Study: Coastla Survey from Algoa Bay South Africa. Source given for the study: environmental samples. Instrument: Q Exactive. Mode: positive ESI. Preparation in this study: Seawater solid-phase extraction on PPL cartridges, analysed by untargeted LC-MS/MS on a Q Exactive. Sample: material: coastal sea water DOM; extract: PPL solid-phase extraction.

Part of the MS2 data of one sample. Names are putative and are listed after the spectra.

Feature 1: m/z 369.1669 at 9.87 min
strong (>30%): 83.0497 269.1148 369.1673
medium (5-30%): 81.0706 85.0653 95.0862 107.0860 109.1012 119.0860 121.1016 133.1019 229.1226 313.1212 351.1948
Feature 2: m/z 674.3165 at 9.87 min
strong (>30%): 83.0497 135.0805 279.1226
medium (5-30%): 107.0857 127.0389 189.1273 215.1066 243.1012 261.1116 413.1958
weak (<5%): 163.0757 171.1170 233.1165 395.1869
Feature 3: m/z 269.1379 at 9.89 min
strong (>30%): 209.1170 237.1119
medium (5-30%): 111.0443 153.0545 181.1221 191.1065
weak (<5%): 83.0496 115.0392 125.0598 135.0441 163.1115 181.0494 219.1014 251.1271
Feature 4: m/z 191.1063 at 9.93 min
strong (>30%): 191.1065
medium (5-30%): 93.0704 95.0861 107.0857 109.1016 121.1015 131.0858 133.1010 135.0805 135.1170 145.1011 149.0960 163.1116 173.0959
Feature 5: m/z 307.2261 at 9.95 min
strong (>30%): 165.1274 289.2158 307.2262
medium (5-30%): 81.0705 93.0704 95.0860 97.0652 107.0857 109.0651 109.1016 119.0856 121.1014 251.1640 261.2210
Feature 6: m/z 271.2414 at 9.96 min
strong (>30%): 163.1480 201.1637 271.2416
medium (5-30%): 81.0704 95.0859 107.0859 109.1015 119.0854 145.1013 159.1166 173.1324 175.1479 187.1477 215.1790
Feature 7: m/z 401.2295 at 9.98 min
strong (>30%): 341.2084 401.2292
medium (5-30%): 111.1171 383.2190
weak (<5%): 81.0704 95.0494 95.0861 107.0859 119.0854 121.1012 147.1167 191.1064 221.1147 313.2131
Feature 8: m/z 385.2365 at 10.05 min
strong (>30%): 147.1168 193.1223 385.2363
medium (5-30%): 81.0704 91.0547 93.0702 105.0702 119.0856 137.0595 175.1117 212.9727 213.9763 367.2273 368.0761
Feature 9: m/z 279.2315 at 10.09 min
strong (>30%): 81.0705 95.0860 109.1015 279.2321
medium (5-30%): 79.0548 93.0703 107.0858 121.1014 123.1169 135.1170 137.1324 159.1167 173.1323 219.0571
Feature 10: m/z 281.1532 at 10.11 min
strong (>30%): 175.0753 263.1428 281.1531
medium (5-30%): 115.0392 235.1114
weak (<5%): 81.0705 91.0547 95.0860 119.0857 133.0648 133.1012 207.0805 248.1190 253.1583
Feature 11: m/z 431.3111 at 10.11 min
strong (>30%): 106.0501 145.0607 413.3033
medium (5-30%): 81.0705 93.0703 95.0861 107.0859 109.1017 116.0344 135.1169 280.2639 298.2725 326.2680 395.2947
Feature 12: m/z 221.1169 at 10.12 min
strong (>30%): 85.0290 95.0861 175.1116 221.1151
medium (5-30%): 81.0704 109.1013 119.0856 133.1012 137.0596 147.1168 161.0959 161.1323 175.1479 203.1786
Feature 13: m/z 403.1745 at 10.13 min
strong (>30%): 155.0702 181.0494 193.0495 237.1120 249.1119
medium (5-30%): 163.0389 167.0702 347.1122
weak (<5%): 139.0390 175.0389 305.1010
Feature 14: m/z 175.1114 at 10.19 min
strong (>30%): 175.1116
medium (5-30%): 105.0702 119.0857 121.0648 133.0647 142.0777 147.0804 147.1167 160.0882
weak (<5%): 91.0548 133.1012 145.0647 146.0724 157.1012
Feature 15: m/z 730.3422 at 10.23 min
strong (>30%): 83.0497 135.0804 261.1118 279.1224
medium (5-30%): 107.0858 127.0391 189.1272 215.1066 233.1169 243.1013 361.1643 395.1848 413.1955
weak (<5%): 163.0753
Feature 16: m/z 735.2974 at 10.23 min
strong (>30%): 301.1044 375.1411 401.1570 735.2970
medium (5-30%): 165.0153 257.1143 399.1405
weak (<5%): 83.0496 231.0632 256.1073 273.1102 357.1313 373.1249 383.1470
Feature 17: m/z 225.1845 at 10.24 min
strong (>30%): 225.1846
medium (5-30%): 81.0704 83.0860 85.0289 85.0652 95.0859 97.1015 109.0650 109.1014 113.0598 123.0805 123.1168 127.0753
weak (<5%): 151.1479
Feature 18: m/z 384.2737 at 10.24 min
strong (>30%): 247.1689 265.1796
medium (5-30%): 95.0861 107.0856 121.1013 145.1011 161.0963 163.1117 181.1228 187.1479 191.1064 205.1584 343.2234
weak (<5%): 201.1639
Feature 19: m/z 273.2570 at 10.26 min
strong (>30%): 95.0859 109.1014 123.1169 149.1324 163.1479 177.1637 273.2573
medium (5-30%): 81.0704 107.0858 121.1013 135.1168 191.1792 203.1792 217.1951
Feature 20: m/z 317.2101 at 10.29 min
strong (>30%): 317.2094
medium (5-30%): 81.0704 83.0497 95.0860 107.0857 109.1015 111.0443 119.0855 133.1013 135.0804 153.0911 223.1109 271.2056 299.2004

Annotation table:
1 (369.1669): Ion C20H26NaO5+, likely [M+Na]+ of C20H26O5; structure open.
Assigned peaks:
- 81.0706 C6H9+
- 83.0497 C5H7O+
- 85.0653 C5H9O+
- 95.0862 C7H11+
- 107.0860 C8H11+
- 109.1012 C8H13+
- 119.0860 C9H11+
- 121.1016 C9H13+
- 229.1226 C15H17O2+
- 269.1148 C15H18NaO3+
- 369.1673 precursor
2 (674.3165): Ion C35H48NO12+, likely [M+NH4]+ of C35H44O12; structure open. Estimated probability 0.97.
Assigned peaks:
- 83.0497 C5H7O+
- 107.0857 C8H11+
- 127.0389 C6H7O3+
- 163.0757 C10H11O2+
- 189.1273 C13H17O+
- 215.1066 C14H15O2+
- 243.1012 C15H15O3+
- 261.1116 C15H17O4+
- 279.1226 C15H19O5+
- 395.1869 C24H27O5+
- 413.1958 C24H29O6+
3 (269.1379): Composition C14H21O5+; not identified further.
Assigned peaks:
- 111.0443 C6H7O2+
- 115.0392 C5H7O3+
- 153.0545 C8H9O3+
- 181.0494 C9H9O4+
- 181.1221 C11H17O2+
- 191.1065 C12H15O2+
- 209.1170 C12H17O3+
- 237.1119 C13H17O4+
4 (191.1063): Composition C12H15O2+; not identified further.
Assigned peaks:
- 93.0704 C7H9+
- 95.0861 C7H11+
- 107.0857 C8H11+
- 109.1016 C8H13+
- 121.1015 C9H13+
- 131.0858 C10H11+
- 135.1170 C10H15+
- 145.1011 C11H13+
- 149.0960 C10H13O+
- 163.1116 C11H15O+
- 173.0959 C12H13O+
- 191.1065 precursor
5 (307.2261): Composition C19H31O3+; not identified further. Estimated probability 1.00.
Assigned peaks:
- 81.0705 C6H9+
- 93.0704 C7H9+
- 95.0860 C7H11+
- 97.0652 C6H9O+
- 107.0857 C8H11+
- 109.0651 C7H9O+
- 109.1016 C8H13+
- 119.0856 C9H11+
- 121.1014 C9H13+
- 165.1274 C11H17O+
- 251.1640 C15H23O3+
- 261.2210 C18H29O+
- 289.2158 C19H29O2+
- 307.2262 precursor
Candidates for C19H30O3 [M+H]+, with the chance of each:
- 17% 9-(3-methyl-5-pentylfuran-2-yl)non-8-enoic acid, CCCCCc1cc(C)c(C=CCCCCCCC(=O)O)o1
- 83% something else
6 (271.2414): Composition C20H31+; not identified further. Estimated probability 1.00.
Assigned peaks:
- 81.0704 C6H9+
- 95.0859 C7H11+
- 107.0859 C8H11+
- 109.1015 C8H13+
- 119.0854 C9H11+
- 145.1013 C11H13+
- 159.1166 C12H15+
- 163.1480 C12H19+
- 173.1324 C13H17+
- 175.1479 C13H19+
- 187.1477 C14H19+
- 201.1637 C15H21+
- 215.1790 C16H23+
- 271.2416 precursor
7 (401.2295): Ion C22H34NaO5+, likely [M+Na]+ of C22H34O5; structure open.
Assigned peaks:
- 111.1171 C8H15+
- 341.2084 C20H30NaO3+
- 383.2190 C22H32NaO4+
- 401.2292 precursor
8 (385.2365): Composition C24H33O4+; not identified further. Estimated probability 1.00.
Assigned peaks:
- 81.0704 C6H9+
- 91.0547 C7H7+
- 93.0702 C7H9+
- 105.0702 C8H9+
- 119.0856 C9H11+
- 137.0595 C8H9O2+
- 147.1168 C11H15+
- 175.1117 C12H15O+
- 193.1223 C12H17O2+
- 367.2273 C24H31O3+
- 385.2363 precursor
9 (279.2315): Lipid FA 18:3 (C18H30O2, [M+H]+), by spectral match.
Assigned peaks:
- 79.0548 C6H7+
- 81.0705 C6H9+
- 93.0703 C7H9+
- 95.0860 C7H11+
- 107.0858 C8H11+
- 109.1015 C8H13+
- 121.1014 C9H13+
- 123.1169 C9H15+
- 135.1170 C10H15+
- 137.1324 C10H17+
- 279.2321 precursor
10 (281.1532): Ion C19H21O2+, likely [M+H]+ of C19H20O2; structure open.
Assigned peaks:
- 175.0753 C11H11O2+
- 235.1114 C17H15O+
- 263.1428 C19H19O+
- 281.1531 precursor
11 (431.3111): Ion C22H43N2O6+, likely [M+H]+ of C22H42N2O6; structure open.
Assigned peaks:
- 81.0705 C6H9+
- 93.0703 C7H9+
- 95.0861 C7H11+
- 106.0501 C3H8NO3+
- 107.0859 C8H11+
- 109.1017 C8H13+
- 116.0344 C4H6NO3+
- 135.1169 C10H15+
- 145.0607 C5H9N2O3+
- 280.2639 C18H34NO+
Candidates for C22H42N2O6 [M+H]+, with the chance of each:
- 30% N-3-hydroxy-13-methyl-hexadecanoyl glycyl-serine, CC(C)CCCCCCCCCCCC(O)CC(=O)NCC(=O)NC(CO)C(=O)O
- 3% CCCCCCCCCCCCCCC(O)CC(=O)NCC(=O)NC(CO)C(=O)O (in silico)
- 3% CCCC(C)CCCCCCCCCC(O)CC(=O)NCC(=O)NC(CO)C(=O)O
- 64% something else
12 (221.1169): Unassigned.
13 (403.1745): Level 3: C22H26O7 | [M+H]+ | Arzanol or isomer | c1(C(C)=O)c(O)c(CC=C(C)C)c(O)c(Cc2c(O)c(C)c(CC)oc2=O)c1O.
Assigned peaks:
- 155.0702 C8H11O3+
- 167.0702 C9H11O3+
- 181.0494 C9H9O4+
- 193.0495 C10H9O4+
- 237.1120 C13H17O4+
- 249.1119 C14H17O4+
- 347.1122 C18H19O7+
14 (175.1114): Composition C12H15O+; not identified further. Estimated probability 1.00.
Assigned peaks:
- 91.0548 C7H7+
- 105.0702 C8H9+
- 119.0857 C9H11+
- 121.0648 C8H9O+
- 133.0647 C9H9O+
- 142.0777 C11H10+•
- 145.0647 C10H9O+
- 146.0724 C10H10O+•
- 147.0804 C10H11O+
- 147.1167 C11H15+
- 157.1012 C12H13+
- 160.0882 C11H12O+•
- 175.1116 precursor
15 (730.3422): Ion C38H52NO13+, likely [M+NH4]+ of C38H48O13; structure open.
Assigned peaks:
- 83.0497 C5H7O+
- 107.0858 C8H11+
- 127.0391 C6H7O3+
- 163.0753 C10H11O2+
- 189.1272 C13H17O+
- 215.1066 C14H15O2+
- 233.1169 C14H17O3+
- 243.1013 C15H15O3+
- 261.1118 C15H17O4+
- 279.1224 C15H19O5+
- 361.1643 C20H25O6+
- 395.1848 C24H27O5+
- 413.1955 C24H29O6+
16 (735.2974): Ion C38H48NaO13+, likely [M+Na]+ of C38H48O13; structure open. Another ion of the same compound would help confirm this. Estimated probability 0.91.
Assigned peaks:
- 165.0153 C6H6NaO4+
- 231.0632 C11H12NaO4+
- 257.1143 C14H18NaO3+
- 301.1044 C15H18NaO5+
- 375.1411 C18H24NaO7+
- 383.1470 C20H24NaO6+
- 401.1570 C20H26NaO7+
- 735.2970 precursor
17 (225.1845): Composition C14H25O2+; not identified further.
Assigned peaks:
- 81.0704 C6H9+
- 83.0860 C6H11+
- 85.0289 C4H5O2+
- 85.0652 C5H9O+
- 95.0859 C7H11+
- 97.1015 C7H13+
- 109.0650 C7H9O+
- 109.1014 C8H13+
- 113.0598 C6H9O2+
- 123.0805 C8H11O+
- 123.1168 C9H15+
- 127.0753 C7H11O2+
- 151.1479 C11H19+
- 225.1846 precursor
18 (384.2737): Ion C21H38NO5+, likely [M+NH4]+ of C21H34O5; structure open. Estimated probability 0.98.
Assigned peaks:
- 95.0861 C7H11+
- 107.0856 C8H11+
- 121.1013 C9H13+
- 145.1011 C11H13+
- 163.1117 C11H15O+
- 181.1228 C11H17O2+
- 187.1479 C14H19+
- 191.1064 C12H15O2+
- 201.1639 C15H21+
- 205.1584 C14H21O+
- 265.1796 C16H25O3+
19 (273.2570): Composition C20H33+; not identified further.
Assigned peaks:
- 81.0704 C6H9+
- 95.0859 C7H11+
- 107.0858 C8H11+
- 109.1014 C8H13+
- 121.1013 C9H13+
- 123.1169 C9H15+
- 135.1168 C10H15+
- 149.1324 C11H17+
- 163.1479 C12H19+
- 177.1637 C13H21+
- 191.1792 C14H23+
- 203.1792 C15H23+
- 217.1951 C16H25+
- 273.2573 precursor
20 (317.2101): Unassigned.
